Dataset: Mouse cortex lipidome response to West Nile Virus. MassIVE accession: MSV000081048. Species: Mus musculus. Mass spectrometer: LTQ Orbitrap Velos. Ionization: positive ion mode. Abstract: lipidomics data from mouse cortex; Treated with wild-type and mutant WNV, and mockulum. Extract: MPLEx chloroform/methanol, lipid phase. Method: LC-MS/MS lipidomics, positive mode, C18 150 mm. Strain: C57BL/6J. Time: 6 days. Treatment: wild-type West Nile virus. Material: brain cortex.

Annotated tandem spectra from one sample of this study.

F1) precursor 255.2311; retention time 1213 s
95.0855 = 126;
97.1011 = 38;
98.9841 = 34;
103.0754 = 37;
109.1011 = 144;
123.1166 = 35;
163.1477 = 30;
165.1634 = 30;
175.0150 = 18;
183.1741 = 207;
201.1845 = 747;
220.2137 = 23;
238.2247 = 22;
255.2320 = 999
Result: Ion formula C16H31O2+; adduct and structure open. (p = 0.99).
Peaks: m/z 95.0855 C7H11+ | m/z 97.1011 C7H13+ | m/z 103.0754 C5H11O2+ | m/z 109.1011 C8H13+ | m/z 123.1166 C9H15+ | m/z 165.1634 C12H21+ (loss of C4H10O2) | m/z 183.1741 C12H23O+ (loss of C4H8O) | m/z 201.1845 C12H25O2+ (loss of C4H6) | m/z 255.2320 C16H31O2+ (precursor)

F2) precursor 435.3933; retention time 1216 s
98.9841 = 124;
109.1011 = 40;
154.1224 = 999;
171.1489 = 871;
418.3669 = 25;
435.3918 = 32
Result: Ion formula C27H51N2O2+; adduct and structure open. (p = 1.00).
Peaks: m/z 109.1011 C8H13+ | m/z 154.1224 C9H16NO+ | m/z 171.1489 C9H19N2O+ | m/z 435.3918 C27H51N2O2+ (precursor)

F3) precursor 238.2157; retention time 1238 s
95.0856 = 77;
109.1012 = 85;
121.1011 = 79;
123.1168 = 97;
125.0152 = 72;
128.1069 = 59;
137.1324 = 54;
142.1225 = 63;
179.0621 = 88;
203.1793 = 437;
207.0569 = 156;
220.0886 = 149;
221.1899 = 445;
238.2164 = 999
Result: Ion formula C15H28NO+; adduct and structure open. (p = 0.99).
Peaks: m/z 95.0856 C7H11+ | m/z 109.1012 C8H13+ | m/z 121.1011 C9H13+ | m/z 123.1168 C9H15+ | m/z 128.1069 C7H14NO+ | m/z 137.1324 C10H17+ | m/z 142.1225 C8H16NO+ (loss of C7H12) | m/z 203.1793 C15H23+ (loss of H2O + NH3) | m/z 221.1899 C15H25O+ (loss of NH3) | m/z 238.2164 C15H28NO+ (precursor)

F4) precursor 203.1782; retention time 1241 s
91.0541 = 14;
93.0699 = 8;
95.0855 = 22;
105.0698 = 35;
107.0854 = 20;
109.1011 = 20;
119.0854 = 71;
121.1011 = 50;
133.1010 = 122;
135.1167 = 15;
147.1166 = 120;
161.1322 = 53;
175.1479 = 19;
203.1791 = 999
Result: Ion formula C15H23+; adduct and structure open. (p = 1.00).
Peaks: m/z 91.0541 C7H7+ | m/z 93.0699 C7H9+ | m/z 95.0855 C7H11+ | m/z 105.0698 C8H9+ (loss of C7H14) | m/z 107.0854 C8H11+ (loss of C7H12) | m/z 109.1011 C8H13+ (loss of C7H10) | m/z 119.0854 C9H11+ (loss of C6H12) | m/z 121.1011 C9H13+ (loss of C6H10) | m/z 133.1010 C10H13+ (loss of C5H10) | m/z 135.1167 C10H15+ (loss of C5H8) | m/z 147.1166 C11H15+ (loss of C4H8) | m/z 161.1322 C12H17+ (loss of C3H6) | m/z 175.1479 C13H19+ (loss of C2H4) | m/z 203.1791 C15H23+ (precursor)

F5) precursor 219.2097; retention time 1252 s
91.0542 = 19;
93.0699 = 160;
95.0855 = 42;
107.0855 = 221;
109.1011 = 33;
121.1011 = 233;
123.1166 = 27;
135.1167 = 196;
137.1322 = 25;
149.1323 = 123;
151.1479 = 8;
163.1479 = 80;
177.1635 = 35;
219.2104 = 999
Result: Ion formula C16H27+; adduct and structure open. (p = 1.00).
Peaks: m/z 91.0542 C7H7+ | m/z 93.0699 C7H9+ | m/z 95.0855 C7H11+ | m/z 107.0855 C8H11+ | m/z 109.1011 C8H13+ | m/z 121.1011 C9H13+ (loss of C7H14) | m/z 123.1166 C9H15+ (loss of C7H12) | m/z 135.1167 C10H15+ (loss of C6H12) | m/z 137.1322 C10H17+ (loss of C6H10) | m/z 149.1323 C11H17+ (loss of C5H10) | m/z 163.1479 C12H19+ (loss of C4H8) | m/z 177.1635 C13H21+ (loss of C3H6) | m/z 219.2104 C16H27+ (precursor)

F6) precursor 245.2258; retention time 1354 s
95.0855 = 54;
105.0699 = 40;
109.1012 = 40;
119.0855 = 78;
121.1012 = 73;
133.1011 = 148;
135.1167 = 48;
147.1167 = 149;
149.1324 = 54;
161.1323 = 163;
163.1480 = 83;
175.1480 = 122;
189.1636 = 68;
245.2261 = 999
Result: Ion formula C18H29+; adduct and structure open. (p = 1.00).
Peaks: m/z 95.0855 C7H11+ | m/z 105.0699 C8H9+ | m/z 109.1012 C8H13+ | m/z 119.0855 C9H11+ | m/z 121.1012 C9H13+ | m/z 133.1011 C10H13+ | m/z 135.1167 C10H15+ | m/z 147.1167 C11H15+ (loss of C7H14) | m/z 149.1324 C11H17+ (loss of C7H12) | m/z 161.1323 C12H17+ (loss of C6H12) | m/z 163.1480 C12H19+ (loss of C6H10) | m/z 175.1480 C13H19+ (loss of C5H10) | m/z 189.1636 C14H21+ (loss of C4H8) | m/z 245.2261 C18H29+ (precursor)

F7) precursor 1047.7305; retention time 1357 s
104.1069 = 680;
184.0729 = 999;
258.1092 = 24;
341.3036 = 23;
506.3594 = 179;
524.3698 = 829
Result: Ion formula C52H109N2O14P2+; adduct and structure open. Class: Glycerophospholipids. (p = 0.99).
Peaks: m/z 104.1069 C5H14NO+ | m/z 184.0729 C5H15NO4P+ | m/z 506.3594 C26H53NO6P+

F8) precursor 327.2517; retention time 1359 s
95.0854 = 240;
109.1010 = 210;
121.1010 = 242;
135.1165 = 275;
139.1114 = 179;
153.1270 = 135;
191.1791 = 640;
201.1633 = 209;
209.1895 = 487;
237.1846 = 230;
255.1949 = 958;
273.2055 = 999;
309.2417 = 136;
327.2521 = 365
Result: C19H35O4+; most likely C19H34O4 as [M+H]+. No structure assigned. (p = 0.77).
Possible structures for C19H34O4 [M+H]+ (probability): 0.48 1,6-dioxacyclohenicosane-7,21-dione, O=C1CCCCCCCCCCCCCC(=O)OCCCCO1 | 0.52 other
Peaks: m/z 95.0854 C7H11+ | m/z 109.1010 C8H13+ | m/z 121.1010 C9H13+ | m/z 135.1165 C10H15+ | m/z 139.1114 C9H15O+ | m/z 153.1270 C10H17O+ | m/z 191.1791 C14H23+ | m/z 209.1895 C14H25O+ | m/z 237.1846 C15H25O2+ (loss of C4H10O2) | m/z 255.1949 C15H27O3+ (loss of C4H8O) | m/z 273.2055 C15H29O4+ (loss of C4H6) | m/z 309.2417 C19H33O3+ (loss of H2O) | m/z 327.2521 C19H35O4+ (precursor)

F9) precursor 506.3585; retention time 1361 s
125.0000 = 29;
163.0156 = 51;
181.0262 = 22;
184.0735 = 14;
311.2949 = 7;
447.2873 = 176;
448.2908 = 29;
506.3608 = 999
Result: Lipid LPC O-18:2 (C26H52NO6P, [M+H]+), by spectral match. (ether lysophosphatidylcholine) Co-elutes with F7, which gives this ion as a fragment: possibly formed in the source.
Peaks: m/z 125.0000 C2H6O4P+ | m/z 163.0156 C5H8O4P+ | m/z 181.0262 C5H10O5P+ | m/z 184.0735 C5H15NO4P+ | m/z 447.2873 C23H44O6P+ (loss of C3H9N) | m/z 506.3608 C26H53NO6P+ (precursor)

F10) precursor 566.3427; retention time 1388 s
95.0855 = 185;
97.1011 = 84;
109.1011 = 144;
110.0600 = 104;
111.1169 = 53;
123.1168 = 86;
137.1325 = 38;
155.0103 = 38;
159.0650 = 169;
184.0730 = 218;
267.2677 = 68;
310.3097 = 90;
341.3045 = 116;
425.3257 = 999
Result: Ion formula C27H53NO9P+; adduct and structure open. Class: Glycerophospholipids. (p = 1.00).
Peaks: m/z 95.0855 C7H11+ | m/z 97.1011 C7H13+ | m/z 109.1011 C8H13+ | m/z 110.0600 C6H8NO+ | m/z 111.1169 C8H15+ | m/z 123.1168 C9H15+ | m/z 159.0650 C7H11O4+ | m/z 184.0730 C5H15NO4P+ | m/z 267.2677 C18H35O+ | m/z 310.3097 C20H40NO+ | m/z 341.3045 C21H41O3+ | m/z 425.3257 C25H45O5+

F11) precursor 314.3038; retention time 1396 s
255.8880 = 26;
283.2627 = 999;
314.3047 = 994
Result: Ion formula C19H40NO2+; adduct and structure open. (p = 1.00).
Peaks: m/z 283.2627 C18H35O2+ (loss of CH5N) | m/z 314.3047 C19H40NO2+ (precursor)

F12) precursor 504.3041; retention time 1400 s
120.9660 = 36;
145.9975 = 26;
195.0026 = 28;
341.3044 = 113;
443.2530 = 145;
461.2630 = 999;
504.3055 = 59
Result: [M+Na]+ of LPE 18:0, C23H48NO7P; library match, given at the level the spectrum supports. Class: lysophosphatidylethanolamine.
Peaks: m/z 145.9975 C2H6NNaO3P+ | m/z 195.0026 C3H9NaO6P+ | m/z 341.3044 C21H41O3+ | m/z 443.2530 C21H41NaO6P+ (loss of C2H7NO) | m/z 461.2630 C21H43NaO7P+ (loss of C2H5N) | m/z 504.3055 C23H48NNaO7P+ (precursor)

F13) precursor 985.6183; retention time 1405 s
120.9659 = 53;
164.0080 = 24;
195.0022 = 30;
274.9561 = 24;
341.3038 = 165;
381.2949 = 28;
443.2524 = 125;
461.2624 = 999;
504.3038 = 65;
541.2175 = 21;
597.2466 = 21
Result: Ion formula C46H96N2NaO14P2+; adduct and structure open. Class: Glycerophospholipids. (p = 0.97)

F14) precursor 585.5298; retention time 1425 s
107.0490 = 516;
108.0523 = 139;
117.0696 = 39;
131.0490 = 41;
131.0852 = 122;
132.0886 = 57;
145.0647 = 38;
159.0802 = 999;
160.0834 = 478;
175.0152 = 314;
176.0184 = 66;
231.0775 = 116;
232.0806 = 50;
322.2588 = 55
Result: Ion formula C36H70N2NaO2+; adduct and structure open. This ion alone may not settle the call. (p = 0.98).
Peaks: m/z 107.0490 C7H7O+ | m/z 131.0490 C9H7O+ | m/z 131.0852 C10H11+ | m/z 159.0802 C11H11O+

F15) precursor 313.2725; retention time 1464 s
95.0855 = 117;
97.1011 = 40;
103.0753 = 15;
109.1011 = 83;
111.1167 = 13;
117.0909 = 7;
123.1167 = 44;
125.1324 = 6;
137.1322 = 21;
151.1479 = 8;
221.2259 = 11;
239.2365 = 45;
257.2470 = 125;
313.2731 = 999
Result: Ion formula C19H37O3+; adduct and structure open. Class: Glycerolipids. (p = 1.00).
Peaks: m/z 95.0855 C7H11+ | m/z 97.1011 C7H13+ | m/z 103.0753 C5H11O2+ | m/z 109.1011 C8H13+ | m/z 111.1167 C8H15+ | m/z 117.0909 C6H13O2+ | m/z 123.1167 C9H15+ | m/z 125.1324 C9H17+ | m/z 137.1322 C10H17+ | m/z 151.1479 C11H19+ | m/z 221.2259 C16H29+ (loss of C3H8O3) | m/z 239.2365 C16H31O+ (loss of C3H6O2) | m/z 257.2470 C16H33O2+ (loss of C3H4O) | m/z 313.2731 C19H37O3+ (precursor)

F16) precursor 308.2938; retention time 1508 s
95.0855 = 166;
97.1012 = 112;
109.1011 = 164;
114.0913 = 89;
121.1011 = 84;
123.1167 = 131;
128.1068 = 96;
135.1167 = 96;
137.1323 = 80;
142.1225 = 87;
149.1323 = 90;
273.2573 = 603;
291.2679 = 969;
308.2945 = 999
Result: Ion formula C20H38NO+; adduct and structure open. (p = 0.99).
Peaks: m/z 95.0855 C7H11+ | m/z 97.1012 C7H13+ | m/z 109.1011 C8H13+ | m/z 114.0913 C6H12NO+ | m/z 121.1011 C9H13+ | m/z 123.1167 C9H15+ | m/z 128.1068 C7H14NO+ | m/z 135.1167 C10H15+ | m/z 137.1323 C10H17+ | m/z 142.1225 C8H16NO+ | m/z 149.1323 C11H17+ | m/z 273.2573 C20H33+ (loss of H2O + NH3) | m/z 291.2679 C20H35O+ (loss of NH3) | m/z 308.2945 C20H38NO+ (precursor)

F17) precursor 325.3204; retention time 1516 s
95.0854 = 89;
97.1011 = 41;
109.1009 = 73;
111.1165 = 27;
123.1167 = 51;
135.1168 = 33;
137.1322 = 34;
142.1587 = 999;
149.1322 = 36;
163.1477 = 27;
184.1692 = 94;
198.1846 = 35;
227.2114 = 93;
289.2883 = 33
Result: Ion formula C20H41N2O+; adduct and structure open. (p = 0.96).
Peaks: m/z 95.0854 C7H11+ | m/z 97.1011 C7H13+ | m/z 109.1009 C8H13+ | m/z 123.1167 C9H15+ | m/z 142.1587 C9H20N+ | m/z 184.1692 C11H22NO+ | m/z 227.2114 C13H27N2O+ (loss of C7H14)

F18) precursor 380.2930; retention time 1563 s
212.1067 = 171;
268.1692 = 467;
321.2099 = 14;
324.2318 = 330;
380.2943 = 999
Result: C26H38NO+; most likely C26H37NO as [M+H]+. No structure assigned. (p = 0.92).
Possible structures for C26H37NO [M+H]+ (probability): 0.22 2-phenyl-N-(2,4,6-tritert-butylphenyl)acetamide, CC(C)(C)c1cc(C(C)(C)C)c(NC(=O)Cc2ccccc2)c(C(C)(C)C)c1 | 0.04 Cc1ccc(C(=O)Nc2c(C(C)(C)C)cc(C(C)(C)C)cc2C(C)(C)C)cc1 (in silico) | 0.74 other
Peaks: m/z 212.1067 C14H14NO+ | m/z 268.1692 C18H22NO+ | m/z 324.2318 C22H30NO+ (loss of C4H8) | m/z 380.2943 C26H38NO+ (precursor)

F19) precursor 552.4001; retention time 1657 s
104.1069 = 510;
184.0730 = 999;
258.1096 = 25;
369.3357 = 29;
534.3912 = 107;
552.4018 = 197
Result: Level 3: LPC 20:0 | C28H58NO7P | [M+H]+.
Peaks: m/z 104.1069 C5H14NO+ | m/z 184.0730 C5H15NO4P+ | m/z 534.3912 C28H57NO6P+ (loss of H2O) | m/z 552.4018 C28H59NO7P+ (precursor)

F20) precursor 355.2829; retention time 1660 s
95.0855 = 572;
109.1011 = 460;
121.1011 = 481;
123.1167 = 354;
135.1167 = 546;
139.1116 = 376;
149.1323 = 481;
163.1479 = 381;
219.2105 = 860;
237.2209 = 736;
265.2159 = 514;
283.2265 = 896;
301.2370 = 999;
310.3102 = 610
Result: Ion formula C21H39O4+; adduct and structure open. (p = 0.96).
Possible structures for C21H38O4 [M+H]+ (probability): 0.25 1,6-dioxacyclotricosane-7,23-dione, O=C1CCCCCCCCCCCCCCCC(=O)OCCCCO1 | 0.75 other
Peaks: m/z 95.0855 C7H11+ | m/z 109.1011 C8H13+ | m/z 121.1011 C9H13+ | m/z 123.1167 C9H15+ | m/z 135.1167 C10H15+ | m/z 139.1116 C9H15O+ | m/z 149.1323 C11H17+ | m/z 163.1479 C12H19+ | m/z 219.2105 C16H27+ | m/z 237.2209 C16H29O+ | m/z 265.2159 C17H29O2+ (loss of C4H10O2) | m/z 283.2265 C17H31O3+ (loss of C4H8O) | m/z 301.2370 C17H33O4+ (loss of C4H6)

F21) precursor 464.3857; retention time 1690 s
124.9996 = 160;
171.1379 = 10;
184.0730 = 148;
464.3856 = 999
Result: Ion formula C25H55NO4P+; adduct and structure open. (p = 0.97).
Peaks: m/z 124.9996 C2H6O4P+ | m/z 184.0730 C5H15NO4P+ | m/z 464.3856 C25H55NO4P+ (precursor)

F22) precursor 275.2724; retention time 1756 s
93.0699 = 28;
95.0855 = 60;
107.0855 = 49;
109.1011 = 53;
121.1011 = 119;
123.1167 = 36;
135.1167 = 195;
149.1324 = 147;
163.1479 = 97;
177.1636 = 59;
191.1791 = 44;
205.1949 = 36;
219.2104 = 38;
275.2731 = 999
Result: Ion formula C20H35+; adduct and structure open. Class: Unsaturated hydrocarbons. (p = 1.00).
Peaks: m/z 93.0699 C7H9+ | m/z 95.0855 C7H11+ | m/z 107.0855 C8H11+ | m/z 109.1011 C8H13+ | m/z 121.1011 C9H13+ | m/z 123.1167 C9H15+ | m/z 135.1167 C10H15+ | m/z 149.1324 C11H17+ | m/z 163.1479 C12H19+ | m/z 177.1636 C13H21+ (loss of C7H14) | m/z 191.1791 C14H23+ (loss of C6H12) | m/z 205.1949 C15H25+ (loss of C5H10) | m/z 219.2104 C16H27+ (loss of C4H8) | m/z 275.2731 C20H35+ (precursor)

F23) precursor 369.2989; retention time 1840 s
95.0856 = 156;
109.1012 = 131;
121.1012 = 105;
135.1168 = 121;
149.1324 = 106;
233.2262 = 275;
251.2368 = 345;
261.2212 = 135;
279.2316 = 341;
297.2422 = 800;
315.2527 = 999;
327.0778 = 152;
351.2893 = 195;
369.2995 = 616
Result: Ion formula C22H41O4+; adduct and structure open. (p = 0.92).
Possible structures (probability): 0.25 1,6-dioxacyclotetracosane-7,24-dione, O=C1CCCCCCCCCCCCCCCCC(=O)OCCCCO1 as [M+H]+ | 0.04 O=C(O)CCCCCCCCCCCCCCCCC(=O)OCCCCO as [M+H-H2O]+ (in silico) | 0.71 other
Peaks: m/z 95.0856 C7H11+ | m/z 109.1012 C8H13+ | m/z 121.1012 C9H13+ | m/z 135.1168 C10H15+ | m/z 149.1324 C11H17+ | m/z 233.2262 C17H29+ | m/z 251.2368 C17H31O+ | m/z 279.2316 C18H31O2+ (loss of C4H10O2) | m/z 297.2422 C18H33O3+ (loss of C4H8O) | m/z 315.2527 C18H35O4+ (loss of C4H6) | m/z 351.2893 C22H39O3+ (loss of H2O) | m/z 369.2995 C22H41O4+ (precursor)

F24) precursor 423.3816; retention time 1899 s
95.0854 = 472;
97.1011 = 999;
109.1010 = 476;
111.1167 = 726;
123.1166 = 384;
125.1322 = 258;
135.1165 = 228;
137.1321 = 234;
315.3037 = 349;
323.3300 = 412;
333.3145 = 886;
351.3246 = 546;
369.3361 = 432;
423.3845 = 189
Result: Tentative composition C27H51O3+. (p = 0.81).
Peaks: m/z 95.0854 C7H11+ | m/z 97.1011 C7H13+ | m/z 109.1010 C8H13+ | m/z 111.1167 C8H15+ | m/z 123.1166 C9H15+ | m/z 125.1322 C9H17+ | m/z 135.1165 C10H15+ | m/z 137.1321 C10H17+ | m/z 323.3300 C22H43O+ | m/z 333.3145 C23H41O+ (loss of C4H10O2) | m/z 351.3246 C23H43O2+ (loss of C4H8O) | m/z 369.3361 C23H45O3+ (loss of C4H6) | m/z 423.3845 C27H51O3+ (precursor)

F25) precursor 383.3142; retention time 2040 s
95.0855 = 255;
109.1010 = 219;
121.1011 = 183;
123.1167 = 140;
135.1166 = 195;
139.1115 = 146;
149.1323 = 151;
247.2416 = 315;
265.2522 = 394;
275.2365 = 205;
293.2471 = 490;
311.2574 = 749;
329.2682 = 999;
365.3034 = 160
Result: Ion formula C23H43O4+; adduct and structure open. (p = 0.98).
Peaks: m/z 95.0855 C7H11+ | m/z 109.1010 C8H13+ | m/z 121.1011 C9H13+ | m/z 123.1167 C9H15+ | m/z 135.1166 C10H15+ | m/z 139.1115 C9H15O+ | m/z 149.1323 C11H17+ | m/z 247.2416 C18H31+ | m/z 265.2522 C18H33O+ | m/z 293.2471 C19H33O2+ (loss of C4H10O2) | m/z 311.2574 C19H35O3+ (loss of C4H8O) | m/z 329.2682 C19H37O4+ (loss of C4H6) | m/z 365.3034 C23H41O3+ (loss of H2O)

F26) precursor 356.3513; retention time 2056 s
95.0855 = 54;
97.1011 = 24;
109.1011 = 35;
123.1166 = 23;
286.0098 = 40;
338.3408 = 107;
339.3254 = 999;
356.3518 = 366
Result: Formula C22H45NO2, ion [M+H]+. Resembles Arachidoyl Ethanolamide (CCCCCCCCCCCCCCCCCCCC(=O)NCCO) but not peak for peak; possibly an isomer. In shorthand, NAE 20:0. Chain isomers are possible. Class: Organic nitrogen compounds / Organonitrogen compounds.
Peaks: m/z 95.0855 C7H11+ | m/z 97.1011 C7H13+ | m/z 109.1011 C8H13+ | m/z 338.3408 C22H44NO+ (loss of H2O) | m/z 339.3254 C22H43O2+ (loss of NH3) | m/z 356.3518 C22H46NO2+ (precursor)

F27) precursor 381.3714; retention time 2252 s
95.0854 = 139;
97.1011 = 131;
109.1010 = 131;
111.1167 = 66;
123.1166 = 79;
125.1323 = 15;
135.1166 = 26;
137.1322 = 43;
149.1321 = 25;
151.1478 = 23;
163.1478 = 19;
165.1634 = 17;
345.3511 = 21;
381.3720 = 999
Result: C25H49O2+; most likely C25H48O2 as [M+H]+. No structure assigned. (p = 0.83).
Peaks: m/z 95.0854 C7H11+ | m/z 97.1011 C7H13+ | m/z 109.1010 C8H13+ | m/z 111.1167 C8H15+ | m/z 123.1166 C9H15+ | m/z 125.1323 C9H17+ | m/z 135.1166 C10H15+ | m/z 137.1322 C10H17+ | m/z 149.1321 C11H17+ | m/z 151.1478 C11H19+ | m/z 163.1478 C12H19+ | m/z 165.1634 C12H21+ | m/z 345.3511 C25H45+ (loss of 2 H2O) | m/z 381.3720 C25H49O2+ (precursor)

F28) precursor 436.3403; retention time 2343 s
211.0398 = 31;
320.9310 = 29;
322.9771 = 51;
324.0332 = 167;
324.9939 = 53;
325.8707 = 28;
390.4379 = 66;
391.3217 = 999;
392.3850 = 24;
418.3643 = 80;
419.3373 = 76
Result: Ion formula C26H46NO4+; adduct and structure open. (p = 0.90).
Possible structures for C26H42O4 [M+NH4]+ (probability): 0.09 Maxacalcitol, C=C1C(=CC=C2CCCC3(C)C2CCC3C(C)OCCC(C)(C)O)CC(O)CC1O | 0.05 CC(=O)OC1CCC2(C)C(CCC3C2CCC2(C)C(C(C)CCC(=O)O)CCC32)C1 | 0.86 other
Peaks: m/z 391.3217 C25H43O3+ (loss of CH3NO)

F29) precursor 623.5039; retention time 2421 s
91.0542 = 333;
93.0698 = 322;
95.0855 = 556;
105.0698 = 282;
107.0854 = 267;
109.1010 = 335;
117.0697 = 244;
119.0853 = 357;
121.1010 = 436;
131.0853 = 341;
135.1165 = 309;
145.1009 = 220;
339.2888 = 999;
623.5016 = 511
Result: C41H67O4+; most likely C41H68O5 as [M+H-H2O]+. No structure assigned. Class: Glycerolipids. (p = 0.95).
Peaks: m/z 91.0542 C7H7+ | m/z 93.0698 C7H9+ | m/z 95.0855 C7H11+ | m/z 105.0698 C8H9+ | m/z 107.0854 C8H11+ | m/z 109.1010 C8H13+ | m/z 117.0697 C9H9+ | m/z 119.0853 C9H11+ | m/z 121.1010 C9H13+ | m/z 131.0853 C10H11+ | m/z 135.1165 C10H15+ | m/z 145.1009 C11H13+ | m/z 339.2888 C21H39O3+ | m/z 623.5016 C41H67O4+ (precursor)

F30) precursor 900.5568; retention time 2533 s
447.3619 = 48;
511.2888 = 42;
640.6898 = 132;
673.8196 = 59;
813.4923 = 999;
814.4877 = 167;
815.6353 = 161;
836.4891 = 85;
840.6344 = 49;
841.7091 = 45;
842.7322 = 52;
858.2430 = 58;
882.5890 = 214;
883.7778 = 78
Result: [M+NH4]+ of PI 38:6, C47H79O13P. This ion alone may not settle the call. (p = 0.91).
Peaks: m/z 447.3619 C32H47O+ | m/z 511.2888 C27H43O9+ | m/z 813.4923 C43H74O12P+ (loss of C4H9NO) | m/z 814.4877 C42H73NO12P+ (loss of C5H10O)

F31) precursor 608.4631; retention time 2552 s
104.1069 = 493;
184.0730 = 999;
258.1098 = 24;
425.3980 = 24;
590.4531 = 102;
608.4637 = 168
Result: Fragments are those of a lysophosphatidylcholine. Mass fits LPC 24:0, C32H66NO7P, as [M+H]+.
Peaks: m/z 104.1069 C5H14NO+ | m/z 184.0730 C5H15NO4P+ | m/z 590.4531 C32H65NO6P+ (loss of H2O) | m/z 608.4637 C32H67NO7P+ (precursor)

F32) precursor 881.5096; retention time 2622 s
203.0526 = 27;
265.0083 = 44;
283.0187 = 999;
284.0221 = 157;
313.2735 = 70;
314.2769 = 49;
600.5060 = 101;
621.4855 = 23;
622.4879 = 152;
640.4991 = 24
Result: C45H79NaO13P+; most likely C45H79O13P as [M+Na]+. No structure assigned. Class: Glycerophospholipids. (p = 0.96).
Peaks: m/z 265.0083 C6H11NaO8P+ | m/z 283.0187 C6H13NaO9P+ | m/z 313.2735 C19H37O3+

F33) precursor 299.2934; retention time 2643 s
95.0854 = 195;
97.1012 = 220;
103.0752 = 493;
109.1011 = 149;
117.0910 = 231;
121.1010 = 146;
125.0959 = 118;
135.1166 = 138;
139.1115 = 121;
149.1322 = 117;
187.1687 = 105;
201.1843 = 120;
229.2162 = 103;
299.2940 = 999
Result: Ion formula C19H39O2+; adduct and structure open. Class: Fatty Acyls. (p = 1.00).
Peaks: m/z 95.0854 C7H11+ | m/z 97.1012 C7H13+ | m/z 103.0752 C5H11O2+ | m/z 109.1011 C8H13+ | m/z 117.0910 C6H13O2+ | m/z 121.1010 C9H13+ | m/z 125.0959 C8H13O+ | m/z 135.1166 C10H15+ | m/z 139.1115 C9H15O+ | m/z 149.1322 C11H17+ | m/z 187.1687 C11H23O2+ | m/z 201.1843 C12H25O2+ (loss of C7H14) | m/z 229.2162 C14H29O2+ (loss of C5H10) | m/z 299.2940 C19H39O2+ (precursor)
